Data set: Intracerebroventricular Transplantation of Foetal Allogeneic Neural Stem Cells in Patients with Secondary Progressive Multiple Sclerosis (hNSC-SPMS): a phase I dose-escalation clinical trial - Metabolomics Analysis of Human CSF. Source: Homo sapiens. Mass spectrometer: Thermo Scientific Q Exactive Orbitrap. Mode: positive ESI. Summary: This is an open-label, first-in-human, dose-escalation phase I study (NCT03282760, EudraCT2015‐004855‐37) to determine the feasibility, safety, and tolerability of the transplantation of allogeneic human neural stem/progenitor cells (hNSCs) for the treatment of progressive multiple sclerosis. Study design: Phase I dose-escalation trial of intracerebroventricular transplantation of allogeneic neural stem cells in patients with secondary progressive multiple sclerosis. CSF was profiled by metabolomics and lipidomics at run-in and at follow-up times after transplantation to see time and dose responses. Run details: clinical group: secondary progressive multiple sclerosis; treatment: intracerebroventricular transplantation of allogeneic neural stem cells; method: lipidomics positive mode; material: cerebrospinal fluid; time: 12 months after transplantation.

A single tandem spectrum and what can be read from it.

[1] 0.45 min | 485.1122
strong (>30%): 485.113 [precursor]
medium (5-30%): 175.078 [C8H12FO3+] 202.078 215.856
Interpretation: The ion is C23H21F3N2NaO3S+. This ion alone may not settle the call. Estimated probability 0.92.
